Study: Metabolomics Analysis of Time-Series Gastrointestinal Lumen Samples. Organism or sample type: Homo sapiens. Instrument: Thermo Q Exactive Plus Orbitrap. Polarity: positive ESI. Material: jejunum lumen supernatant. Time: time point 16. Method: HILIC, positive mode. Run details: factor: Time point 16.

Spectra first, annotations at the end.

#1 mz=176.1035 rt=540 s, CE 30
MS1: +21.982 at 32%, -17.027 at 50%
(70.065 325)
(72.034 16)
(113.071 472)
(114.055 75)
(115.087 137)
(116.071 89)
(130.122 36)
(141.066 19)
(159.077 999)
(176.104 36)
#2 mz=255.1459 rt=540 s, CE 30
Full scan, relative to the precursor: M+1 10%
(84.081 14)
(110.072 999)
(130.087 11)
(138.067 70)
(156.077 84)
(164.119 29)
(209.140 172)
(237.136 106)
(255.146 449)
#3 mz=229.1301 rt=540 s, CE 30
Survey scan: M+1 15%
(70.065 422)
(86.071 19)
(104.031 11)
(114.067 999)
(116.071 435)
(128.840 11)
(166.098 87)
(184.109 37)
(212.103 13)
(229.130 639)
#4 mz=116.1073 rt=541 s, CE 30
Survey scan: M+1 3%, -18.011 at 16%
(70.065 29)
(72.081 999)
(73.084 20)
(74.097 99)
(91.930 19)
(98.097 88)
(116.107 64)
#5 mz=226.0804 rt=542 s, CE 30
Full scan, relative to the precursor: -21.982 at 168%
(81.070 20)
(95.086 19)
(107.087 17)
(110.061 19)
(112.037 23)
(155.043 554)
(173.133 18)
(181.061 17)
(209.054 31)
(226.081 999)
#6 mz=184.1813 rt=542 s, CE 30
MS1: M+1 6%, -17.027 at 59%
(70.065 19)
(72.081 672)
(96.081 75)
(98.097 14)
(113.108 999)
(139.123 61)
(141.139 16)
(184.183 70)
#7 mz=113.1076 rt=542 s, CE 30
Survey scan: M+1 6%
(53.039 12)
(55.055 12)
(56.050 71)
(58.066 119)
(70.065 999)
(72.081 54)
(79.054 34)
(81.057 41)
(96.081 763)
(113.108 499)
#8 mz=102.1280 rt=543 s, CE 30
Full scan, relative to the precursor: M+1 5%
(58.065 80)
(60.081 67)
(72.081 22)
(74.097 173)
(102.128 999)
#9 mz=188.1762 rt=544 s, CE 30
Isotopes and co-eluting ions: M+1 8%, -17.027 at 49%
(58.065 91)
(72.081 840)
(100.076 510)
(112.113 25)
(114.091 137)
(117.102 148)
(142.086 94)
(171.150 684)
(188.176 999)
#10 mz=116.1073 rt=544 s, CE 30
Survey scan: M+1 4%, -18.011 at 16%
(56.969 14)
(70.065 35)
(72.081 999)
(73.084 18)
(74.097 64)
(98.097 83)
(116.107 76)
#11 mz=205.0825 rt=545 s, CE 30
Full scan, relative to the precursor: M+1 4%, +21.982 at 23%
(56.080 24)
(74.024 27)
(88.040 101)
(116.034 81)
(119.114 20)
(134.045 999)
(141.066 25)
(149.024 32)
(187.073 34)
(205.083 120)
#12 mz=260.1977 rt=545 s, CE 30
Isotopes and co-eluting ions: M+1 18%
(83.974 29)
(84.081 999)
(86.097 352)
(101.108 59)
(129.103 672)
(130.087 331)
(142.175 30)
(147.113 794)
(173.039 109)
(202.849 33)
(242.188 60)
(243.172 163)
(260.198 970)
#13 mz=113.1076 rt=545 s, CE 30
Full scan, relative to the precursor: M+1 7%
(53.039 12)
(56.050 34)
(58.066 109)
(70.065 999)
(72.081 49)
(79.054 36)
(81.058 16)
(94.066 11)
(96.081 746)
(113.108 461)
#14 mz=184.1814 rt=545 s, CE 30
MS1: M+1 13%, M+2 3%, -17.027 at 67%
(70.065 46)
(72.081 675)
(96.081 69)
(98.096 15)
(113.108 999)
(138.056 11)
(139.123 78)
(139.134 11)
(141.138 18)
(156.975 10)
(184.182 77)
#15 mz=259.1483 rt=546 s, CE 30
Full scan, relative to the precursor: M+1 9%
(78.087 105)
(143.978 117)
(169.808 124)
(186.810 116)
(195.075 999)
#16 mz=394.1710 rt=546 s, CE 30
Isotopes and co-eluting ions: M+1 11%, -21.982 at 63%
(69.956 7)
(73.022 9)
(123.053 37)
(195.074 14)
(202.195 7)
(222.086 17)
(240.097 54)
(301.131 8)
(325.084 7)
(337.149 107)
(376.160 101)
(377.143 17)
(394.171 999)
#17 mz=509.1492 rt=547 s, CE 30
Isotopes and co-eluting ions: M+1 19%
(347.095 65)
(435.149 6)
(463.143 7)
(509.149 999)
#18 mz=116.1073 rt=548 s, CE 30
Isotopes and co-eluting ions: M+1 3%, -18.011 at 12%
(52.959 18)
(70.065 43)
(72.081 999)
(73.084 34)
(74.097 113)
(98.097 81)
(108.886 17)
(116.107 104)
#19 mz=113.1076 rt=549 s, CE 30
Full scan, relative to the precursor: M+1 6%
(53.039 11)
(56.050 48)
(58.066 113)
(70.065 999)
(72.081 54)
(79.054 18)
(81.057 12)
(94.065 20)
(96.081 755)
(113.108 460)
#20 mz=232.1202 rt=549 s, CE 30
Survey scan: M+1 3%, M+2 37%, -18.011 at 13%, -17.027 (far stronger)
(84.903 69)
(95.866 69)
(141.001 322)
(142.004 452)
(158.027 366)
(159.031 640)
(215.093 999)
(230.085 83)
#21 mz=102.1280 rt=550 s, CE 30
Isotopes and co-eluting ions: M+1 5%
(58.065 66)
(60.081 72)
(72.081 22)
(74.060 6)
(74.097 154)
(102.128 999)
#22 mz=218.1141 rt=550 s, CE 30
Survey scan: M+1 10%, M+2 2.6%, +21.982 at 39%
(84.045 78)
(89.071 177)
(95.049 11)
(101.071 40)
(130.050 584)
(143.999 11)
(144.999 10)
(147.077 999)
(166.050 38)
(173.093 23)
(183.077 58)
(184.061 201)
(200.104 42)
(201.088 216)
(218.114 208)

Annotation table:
1 (176.1035): C6H13N3O3, seen as [M+H]+. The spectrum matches Citrulline, NC(=O)NCCCC(N)C(=O)O (MSI level 2).
2 (255.1459): Tentative: histidyl-dl-valine (C11H18N4O3, [M+H]+), C(NC(=O)C(N)Cc1c[nH]cn1)(C(=O)O)C(C)C, or a close isomer.
3 (229.1301): Peaks explained: 184.109 C8H14N3O2+, 166.098 C8H12N3O+, 116.071 C5H10NO2+, 114.067 C4H8N3O+, 86.071 C3H8N3+, 70.065 C4H8N+. Putatively N(delta)-(5-Methyl-4-oxo-2-imidazolin-2-yl)ornithine (C9H16N4O3, [M+H]+): CC1N=C(NCCCC(N)C(=O)O)NC1=O The isomer Cc1[nH]c(NCCCC(N)C(=O)O)nc1O fits about as well.
4 (116.1073): Fragment formulas: 98.097 C6H12N+, 74.097 C4H12N+, 72.081 C4H10N+. The ion is C6H14NO+. Confidence 1.00.
5 (226.0804): Fragment formulas: 209.054 C7H10N2NaO4+, 155.043 C4H8N2NaO3+, 112.037 C3H7NNaO2+. C7H13N3NaO4+; most likely C7H13N3O4 as [M+Na]+. No structure assigned. Class: Carboxylic acids and derivatives. Confidence 0.98.
Candidates for C7H13N3O4 [M+Na]+, with the chance of each: ala-asn, CC(N)C(=O)NC(CC(N)=O)C(=O)O, p=26% | Asn-Ala, CC(NC(=O)C(N)CC(N)=O)C(=O)O, p=7% | other, p=67%
6 (184.1813): The ion is C10H22N3+. Confidence 1.00.
7 (113.1076): Peaks explained: 96.081 C6H10N+, 72.081 C4H10N+, 70.065 C4H8N+, 58.066 C3H8N+, 56.050 C3H6N+. The ion is C6H13N2+. Confidence 1.00.
8 (102.1280): C6H16N+; most likely C6H15N as [M+H]+. No structure assigned.
Candidates for C6H15N [M+H]+, with the chance of each: Dipropylamine, CCCNCCC, p=39% | Triethylamine, CCN(CC)CC, p=7% | other, p=54%
9 (188.1762): Assigned ions: 171.150 C9H19N2O+, 117.102 C5H13N2O+, 100.076 C5H10NO+, 72.081 C4H10N+. N1-Acetylspermidine, C9H21N3O, [M+H]+, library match (level 2). SMILES CC(=O)NCCCNCCCCN
10 (116.1073): Peaks explained: 98.097 C6H12N+, 74.097 C4H12N+, 72.081 C4H10N+. The ion is C6H14NO+. Confidence 1.00.
11 (205.0825): C7H13N2O5+; most likely C7H12N2O5 as [M+H]+. No structure assigned.
Candidates for C7H12N2O5 [M+H]+, with the chance of each: Ala-asp, CC(N)C(=O)NC(CC(=O)O)C(=O)O, p=28% | other, p=72%
12 (260.1977): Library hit: H-Lys-Leu-OH; C12H25N3O3; [M+H]+; CC(C)CC(NC(=O)C(N)CCCCN)C(=O)O. The isomer isoleucyl-lysine (CCC(C)C(N)C(=O)NC(CCCCN)C(=O)O) fits about as well.
13 (113.1076): The ion is C6H13N2+.
14 (184.1814): Fragment formulas: 113.108 C6H13N2+, 72.081 C4H10N+. The ion is C10H22N3+. Confidence 1.00.
15 (259.1483): Unassigned.
16 (394.1710): C15H25N5NaO6+; most likely C15H25N5O6 as [M+Na]+. No structure assigned.
Candidates for C15H25N5O6 [M+Na]+, with the chance of each: CC(NC(=O)C(N)CCC(N)=O)C(=O)N1CCCC1C(=O)NCC(=O)O (in silico), p=23% | other, p=77%
17 (509.1492): Fragments: 463.143 C17H28NaO13+, 435.149 C16H28NaO12+, 347.095 C12H20NaO10+. The ion is C18H30NaO15+. Confidence 0.98.
18 (116.1073): Fragments: 74.097 C4H12N+, 72.081 C4H10N+. The ion is C6H14NO+. Confidence 1.00.
19 (113.1076): The ion is C6H13N2+.
20 (232.1202): Unassigned.
21 (102.1280): Main product ions: 74.097 C4H12N+, 72.081 C4H10N+, 60.081 C3H10N+, 58.065 C3H8N+. The ion is C6H16N+. Confidence 1.00.
22 (218.1141): Assigned ions: 201.088 C8H13N2O4+, 147.077 C5H11N2O3+, 130.050 C5H8NO3+, 89.071 C3H9N2O+. Alanyl-l-glutamine, C8H15N3O4, [M+H]+, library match (level 2). SMILES CC(N)C(=O)NC(CCC(N)=O)C(=O)O
